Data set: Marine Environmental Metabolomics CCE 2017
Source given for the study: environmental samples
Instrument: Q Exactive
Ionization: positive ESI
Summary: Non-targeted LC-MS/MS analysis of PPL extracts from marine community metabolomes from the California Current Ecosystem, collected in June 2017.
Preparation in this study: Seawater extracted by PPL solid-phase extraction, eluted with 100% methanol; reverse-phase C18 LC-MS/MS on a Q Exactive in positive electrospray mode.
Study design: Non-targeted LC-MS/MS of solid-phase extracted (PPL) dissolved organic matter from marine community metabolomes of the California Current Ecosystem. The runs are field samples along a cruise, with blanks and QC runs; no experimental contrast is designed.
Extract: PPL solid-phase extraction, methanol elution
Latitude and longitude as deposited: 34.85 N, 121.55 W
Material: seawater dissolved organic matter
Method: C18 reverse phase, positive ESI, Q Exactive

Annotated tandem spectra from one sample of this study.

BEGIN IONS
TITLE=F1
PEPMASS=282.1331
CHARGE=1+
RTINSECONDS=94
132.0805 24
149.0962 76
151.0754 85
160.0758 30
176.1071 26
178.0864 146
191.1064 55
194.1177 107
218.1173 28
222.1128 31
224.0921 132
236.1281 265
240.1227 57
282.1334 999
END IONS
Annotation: Ion C14H20NO5+, likely [M+H]+ of C14H19NO5; structure open. Likely class: Carboxylic acids and derivatives.
Peaks:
282.1334 C14H20NO5+ precursor
240.1227 C12H18NO4+ loss of C2H2O
236.1281 C13H18NO3+ loss of CH2O2
224.0921 C11H14NO4+ loss of C3H6O
222.1128 C12H16NO3+ loss of C2H4O2
218.1173 C13H16NO2+ loss of CH2O2 + H2O
194.1177 C11H16NO2+ loss of C3H4O3
191.1064 C12H15O2+ loss of C2H5NO3
178.0864 C10H12NO2+
176.1071 C11H14NO+
160.0758 C10H10NO+
151.0754 C9H11O2+
149.0962 C10H13O+
132.0805 C9H10N+
Possible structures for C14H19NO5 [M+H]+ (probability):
0.22 CC(=O)C=CC=C(C)C1CNC(C(=O)O)C1CC(=O)O (in silico)
0.78 none of these

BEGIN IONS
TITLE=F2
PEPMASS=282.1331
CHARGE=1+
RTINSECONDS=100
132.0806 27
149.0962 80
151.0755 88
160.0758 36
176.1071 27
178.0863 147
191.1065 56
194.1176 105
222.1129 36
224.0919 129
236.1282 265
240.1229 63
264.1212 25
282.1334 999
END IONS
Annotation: Ion C14H20NO5+, likely [M+H]+ of C14H19NO5; structure open. Likely class: Carboxylic acids and derivatives.
Peaks:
282.1334 C14H20NO5+ precursor
240.1229 C12H18NO4+ loss of C2H2O
236.1282 C13H18NO3+ loss of CH2O2
224.0919 C11H14NO4+ loss of C3H6O
222.1129 C12H16NO3+ loss of C2H4O2
194.1176 C11H16NO2+ loss of C3H4O3
191.1065 C12H15O2+ loss of C2H5NO3
178.0863 C10H12NO2+
176.1071 C11H14NO+
160.0758 C10H10NO+
151.0755 C9H11O2+
149.0962 C10H13O+
132.0806 C9H10N+
Possible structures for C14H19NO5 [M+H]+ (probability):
0.22 CC(=O)C=CC=C(C)C1CNC(C(=O)O)C1CC(=O)O (in silico)
0.78 none of these

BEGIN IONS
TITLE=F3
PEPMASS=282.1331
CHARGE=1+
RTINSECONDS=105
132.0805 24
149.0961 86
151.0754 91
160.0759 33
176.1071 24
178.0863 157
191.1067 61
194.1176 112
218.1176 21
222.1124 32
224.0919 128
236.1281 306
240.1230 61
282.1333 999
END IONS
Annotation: Ion C14H20NO5+, likely [M+H]+ of C14H19NO5; structure open. Likely class: Carboxylic acids and derivatives.
Peaks:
282.1333 C14H20NO5+ precursor
240.1230 C12H18NO4+ loss of C2H2O
236.1281 C13H18NO3+ loss of CH2O2
224.0919 C11H14NO4+ loss of C3H6O
222.1124 C12H16NO3+ loss of C2H4O2
218.1176 C13H16NO2+ loss of CH2O2 + H2O
194.1176 C11H16NO2+ loss of C3H4O3
191.1067 C12H15O2+ loss of C2H5NO3
178.0863 C10H12NO2+
176.1071 C11H14NO+
160.0759 C10H10NO+
151.0754 C9H11O2+
149.0961 C10H13O+
132.0805 C9H10N+
Possible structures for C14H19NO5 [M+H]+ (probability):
0.22 CC(=O)C=CC=C(C)C1CNC(C(=O)O)C1CC(=O)O (in silico)
0.78 none of these

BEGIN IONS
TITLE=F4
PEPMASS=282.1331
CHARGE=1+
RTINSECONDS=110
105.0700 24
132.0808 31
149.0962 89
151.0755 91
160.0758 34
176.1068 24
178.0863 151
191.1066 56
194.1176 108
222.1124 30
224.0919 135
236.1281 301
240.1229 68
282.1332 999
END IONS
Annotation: Ion C14H20NO5+, likely [M+H]+ of C14H19NO5; structure open.
Peaks:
282.1332 C14H20NO5+ precursor
240.1229 C12H18NO4+ loss of C2H2O
236.1281 C13H18NO3+ loss of CH2O2
224.0919 C11H14NO4+ loss of C3H6O
222.1124 C12H16NO3+ loss of C2H4O2
194.1176 C11H16NO2+ loss of C3H4O3
191.1066 C12H15O2+ loss of C2H5NO3
178.0863 C10H12NO2+
176.1068 C11H14NO+
160.0758 C10H10NO+
151.0755 C9H11O2+
149.0962 C10H13O+
132.0808 C9H10N+
105.0700 C8H9+
Possible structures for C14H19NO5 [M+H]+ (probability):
0.22 CC(=O)C=CC=C(C)C1CNC(C(=O)O)C1CC(=O)O (in silico)
0.78 none of these

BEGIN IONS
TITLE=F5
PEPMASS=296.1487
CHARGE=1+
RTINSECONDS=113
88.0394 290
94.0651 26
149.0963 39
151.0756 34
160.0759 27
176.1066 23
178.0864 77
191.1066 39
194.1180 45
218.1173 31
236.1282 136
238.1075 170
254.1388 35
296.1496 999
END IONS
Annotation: Ion C15H22NO5+, likely [M+H]+ of C15H21NO5; structure open.
Peaks:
296.1496 C15H22NO5+ precursor
254.1388 C13H20NO4+ loss of C2H2O
238.1075 C12H16NO4+ loss of C3H6O
236.1282 C13H18NO3+ loss of C2H4O2
218.1173 C13H16NO2+ loss of C2H6O3
194.1180 C11H16NO2+
191.1066 C12H15O2+
178.0864 C10H12NO2+
176.1066 C11H14NO+
160.0759 C10H10NO+
151.0756 C9H11O2+
149.0963 C10H13O+
94.0651 C6H8N+
88.0394 C3H6NO2+

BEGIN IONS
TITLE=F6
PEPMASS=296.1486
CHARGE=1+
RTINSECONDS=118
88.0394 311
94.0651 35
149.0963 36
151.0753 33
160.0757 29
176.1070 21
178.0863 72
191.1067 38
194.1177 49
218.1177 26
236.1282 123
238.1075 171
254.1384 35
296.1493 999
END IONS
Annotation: Ion C15H22NO5+, likely [M+H]+ of C15H21NO5; structure open.
Peaks:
296.1493 C15H22NO5+ precursor
254.1384 C13H20NO4+ loss of C2H2O
238.1075 C12H16NO4+ loss of C3H6O
236.1282 C13H18NO3+ loss of C2H4O2
218.1177 C13H16NO2+ loss of C2H6O3
194.1177 C11H16NO2+
191.1067 C12H15O2+
178.0863 C10H12NO2+
176.1070 C11H14NO+
160.0757 C10H10NO+
151.0753 C9H11O2+
149.0963 C10H13O+
94.0651 C6H8N+
88.0394 C3H6NO2+

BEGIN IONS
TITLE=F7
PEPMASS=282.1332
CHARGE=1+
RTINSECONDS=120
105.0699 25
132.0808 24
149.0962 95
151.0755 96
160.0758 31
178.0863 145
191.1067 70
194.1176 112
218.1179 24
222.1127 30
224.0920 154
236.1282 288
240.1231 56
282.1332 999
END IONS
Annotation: Ion C14H20NO5+, likely [M+H]+ of C14H19NO5; structure open. Likely class: Carboxylic acids and derivatives.
Peaks:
282.1332 C14H20NO5+ precursor
240.1231 C12H18NO4+ loss of C2H2O
236.1282 C13H18NO3+ loss of CH2O2
224.0920 C11H14NO4+ loss of C3H6O
222.1127 C12H16NO3+ loss of C2H4O2
218.1179 C13H16NO2+ loss of CH2O2 + H2O
194.1176 C11H16NO2+ loss of C3H4O3
191.1067 C12H15O2+ loss of C2H5NO3
178.0863 C10H12NO2+
160.0758 C10H10NO+
151.0755 C9H11O2+
149.0962 C10H13O+
132.0808 C9H10N+
105.0699 C8H9+
Possible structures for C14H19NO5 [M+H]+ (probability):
0.22 CC(=O)C=CC=C(C)C1CNC(C(=O)O)C1CC(=O)O (in silico)
0.78 none of these

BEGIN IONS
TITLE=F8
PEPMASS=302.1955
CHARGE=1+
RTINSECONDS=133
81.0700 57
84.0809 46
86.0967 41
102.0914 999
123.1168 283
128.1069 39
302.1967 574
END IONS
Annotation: Ion C15H28NO5+, likely [M+H]+ of C15H27NO5; structure open.
Peaks:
302.1967 C15H28NO5+ precursor
123.1168 C9H15+
102.0914 C5H12NO+
86.0967 C5H12N+
84.0809 C5H10N+
81.0700 C6H9+
Possible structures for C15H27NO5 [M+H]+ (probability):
0.52 CC1(C)CC(OC(=O)CCC(=O)O)CC(C)(C)N1CCO
0.07 CC1(C)CC(O)CC(C)(C)N1CCOC(=O)CCC(=O)O
0.03 CCON1C(C)(C)CC(OC(=O)CCC(=O)O)CC1(C)C
0.38 none of these

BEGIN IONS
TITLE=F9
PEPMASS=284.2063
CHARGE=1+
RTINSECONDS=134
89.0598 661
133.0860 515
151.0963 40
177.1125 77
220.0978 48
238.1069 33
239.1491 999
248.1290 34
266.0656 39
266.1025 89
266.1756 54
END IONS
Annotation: Ion C12H30NO6+, likely [M+NH4]+ of C12H26O6; structure open.
Peaks:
239.1491 C10H23O6+ loss of C2H7N
151.0963 C6H15O4+
133.0860 C6H13O3+
89.0598 C4H9O2+
Possible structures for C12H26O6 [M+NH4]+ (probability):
0.41 3,6,9,12,15-Pentaoxaheptadecan-1-ol, CCOCCOCCOCCOCCOCCO
0.59 none of these

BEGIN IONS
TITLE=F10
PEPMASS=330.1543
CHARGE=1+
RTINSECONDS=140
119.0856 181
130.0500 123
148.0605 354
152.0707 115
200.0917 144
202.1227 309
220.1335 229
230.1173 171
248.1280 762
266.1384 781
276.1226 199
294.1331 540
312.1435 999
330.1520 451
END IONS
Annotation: The ion is C15H24NO7+.
Peaks:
330.1520 C15H24NO7+ precursor
312.1435 C15H22NO6+ loss of H2O
294.1331 C15H20NO5+ loss of 2 H2O
276.1226 C15H18NO4+ loss of 3 H2O
266.1384 C14H20NO4+ loss of CH2O2 + H2O
248.1280 C14H18NO3+ loss of CH6O4
230.1173 C14H16NO2+
220.1335 C13H18NO2+
202.1227 C13H16NO+
200.0917 C9H14NO4+
152.0707 C8H10NO2+
148.0605 C5H10NO4+
130.0500 C5H8NO3+
119.0856 C9H11+

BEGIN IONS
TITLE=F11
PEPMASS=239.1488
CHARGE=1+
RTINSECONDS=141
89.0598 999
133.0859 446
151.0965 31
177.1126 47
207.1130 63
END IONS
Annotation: The ion is C10H23O6+. Likely class: Organooxygen compounds. Possibly formed in the source.
Peaks:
177.1126 C8H17O4+ loss of C2H6O2
133.0859 C6H13O3+
89.0598 C4H9O2+

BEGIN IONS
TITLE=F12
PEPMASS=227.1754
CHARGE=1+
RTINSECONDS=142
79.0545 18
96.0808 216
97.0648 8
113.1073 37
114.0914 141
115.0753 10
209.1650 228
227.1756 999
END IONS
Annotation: The ion is C12H23N2O2+.
Peaks:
227.1756 C12H23N2O2+ precursor
209.1650 C12H21N2O+ loss of H2O
115.0753 C6H11O2+
114.0914 C6H12NO+
113.1073 C6H13N2+
96.0808 C6H10N+
79.0545 C6H7+

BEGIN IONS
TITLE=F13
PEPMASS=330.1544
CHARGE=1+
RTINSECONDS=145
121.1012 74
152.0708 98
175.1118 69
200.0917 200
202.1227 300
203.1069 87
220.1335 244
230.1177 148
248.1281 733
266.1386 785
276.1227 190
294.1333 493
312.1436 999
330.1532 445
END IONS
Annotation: The ion is C15H24NO7+.
Peaks:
330.1532 C15H24NO7+ precursor
312.1436 C15H22NO6+ loss of H2O
294.1333 C15H20NO5+ loss of 2 H2O
276.1227 C15H18NO4+ loss of 3 H2O
266.1386 C14H20NO4+ loss of CH2O2 + H2O
248.1281 C14H18NO3+ loss of CH6O4
230.1177 C14H16NO2+
220.1335 C13H18NO2+
203.1069 C13H15O2+
202.1227 C13H16NO+
200.0917 C9H14NO4+
175.1118 C12H15O+
152.0708 C8H10NO2+
121.1012 C9H13+

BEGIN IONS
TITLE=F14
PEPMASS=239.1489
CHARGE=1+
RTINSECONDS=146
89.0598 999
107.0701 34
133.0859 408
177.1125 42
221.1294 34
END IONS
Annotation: The ion is C10H23O6+. Likely class: Organooxygen compounds. Possibly formed in the source.
Peaks:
177.1125 C8H17O4+ loss of C2H6O2
133.0859 C6H13O3+
89.0598 C4H9O2+

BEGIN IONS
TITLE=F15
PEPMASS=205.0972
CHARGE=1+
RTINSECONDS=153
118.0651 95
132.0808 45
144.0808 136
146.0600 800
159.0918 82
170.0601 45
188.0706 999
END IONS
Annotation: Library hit: Tryptophan; C11H12N2O2; [M+H]+; NC(Cc1c[nH]c2ccccc12)C(=O)O. Alternative with the same formula: O=C(O)CNCc1c[nH]c2ccccc12.
Peaks:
188.0706 C11H10NO2+ loss of NH3
170.0601 C11H8NO+ loss of H2O + NH3
159.0918 C10H11N2+ loss of CH2O2
146.0600 C9H8NO+ loss of C2H5NO
144.0808 C10H10N+ loss of CH3NO2
132.0808 C9H10N+ loss of C2H3NO2
118.0651 C8H8N+ loss of C3H5NO2

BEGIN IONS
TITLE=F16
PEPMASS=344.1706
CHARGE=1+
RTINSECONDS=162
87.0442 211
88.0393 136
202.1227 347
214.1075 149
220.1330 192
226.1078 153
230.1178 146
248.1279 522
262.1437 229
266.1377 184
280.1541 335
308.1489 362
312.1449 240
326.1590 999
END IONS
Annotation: The ion is C16H26NO7+.
Peaks:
326.1590 C16H24NO6+ loss of H2O
312.1449 C15H22NO6+ loss of CH4O
308.1489 C16H22NO5+ loss of 2 H2O
280.1541 C15H22NO4+ loss of CH2O2 + H2O
262.1437 C15H20NO3+ loss of CH6O4
248.1279 C14H18NO3+ loss of C2H8O4
230.1178 C14H16NO2+
226.1078 C11H16NO4+
220.1330 C13H18NO2+
214.1075 C10H16NO4+
202.1227 C13H16NO+
88.0393 C3H6NO2+
87.0442 C4H7O2+

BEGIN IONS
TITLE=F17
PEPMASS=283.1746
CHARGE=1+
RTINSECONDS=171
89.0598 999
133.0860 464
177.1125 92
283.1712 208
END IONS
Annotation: [M+H]+ of Hexaethylene glycol (C12H26O7); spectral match. C(O)COCCOCCOCCOCCOCCO. (Organic oxygen compounds / Organooxygen compounds).
Peaks:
177.1125 C8H17O4+
133.0860 C6H13O3+
89.0598 C4H9O2+

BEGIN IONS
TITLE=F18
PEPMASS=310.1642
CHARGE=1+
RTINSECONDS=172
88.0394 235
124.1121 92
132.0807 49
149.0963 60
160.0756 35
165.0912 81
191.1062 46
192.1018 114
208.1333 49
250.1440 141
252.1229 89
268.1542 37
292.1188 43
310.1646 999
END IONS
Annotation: The ion is C16H24NO5+.
Peaks:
310.1646 C16H24NO5+ precursor
268.1542 C14H22NO4+ loss of C2H2O
252.1229 C13H18NO4+ loss of C3H6O
250.1440 C14H20NO3+ loss of C2H4O2
208.1333 C12H18NO2+
192.1018 C11H14NO2+
191.1062 C12H15O2+
165.0912 C10H13O2+
160.0756 C10H10NO+
149.0963 C10H13O+
132.0807 C9H10N+
124.1121 C8H14N+
88.0394 C3H6NO2+

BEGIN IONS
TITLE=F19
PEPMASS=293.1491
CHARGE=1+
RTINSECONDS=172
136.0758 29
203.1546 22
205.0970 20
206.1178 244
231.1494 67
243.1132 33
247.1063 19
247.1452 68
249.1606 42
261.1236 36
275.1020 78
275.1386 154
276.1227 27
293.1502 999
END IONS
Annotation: The ion is C15H21N2O4+.
Peaks:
293.1502 C15H21N2O4+ precursor
276.1227 C15H18NO4+ loss of NH3
275.1386 C15H19N2O3+ loss of H2O
261.1236 C14H17N2O3+ loss of CH4O
249.1606 C14H21N2O2+ loss of CO2
243.1132 C14H15N2O2+ loss of CH6O2
231.1494 C14H19N2O+ loss of CH2O3
206.1178 C12H16NO2+ loss of C3H5NO2
205.0970 C11H13N2O2+ loss of C4H8O2
203.1546 C13H19N2+ loss of C2H2O4
136.0758 C8H10NO+
Possible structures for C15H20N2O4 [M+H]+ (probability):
0.06 Epiderstatin, CC1CC(C)C(O)=NC1=CC(=O)CC1CC(=O)N=C(O)C1
0.05 Bripiodionen, CC(C)C1OC(=C2C(=O)C(CC(N)=O)N=C2O)C=CC1C
0.89 none of these

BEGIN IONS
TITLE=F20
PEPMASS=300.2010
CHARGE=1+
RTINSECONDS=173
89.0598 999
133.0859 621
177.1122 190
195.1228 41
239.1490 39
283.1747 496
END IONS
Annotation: Best structure, with high confidence: Hexaethylene glycol, OCCOCCOCCOCCOCCOCCO (C12H26O7, [M+NH4]+). Likely class: Organooxygen compounds.
Peaks:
283.1747 C12H27O7+ loss of NH3
195.1228 C8H19O5+
133.0859 C6H13O3+
89.0598 C4H9O2+
Possible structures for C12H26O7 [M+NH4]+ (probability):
0.95 Hexaethylene glycol, OCCOCCOCCOCCOCCOCCO
0.05 none of these
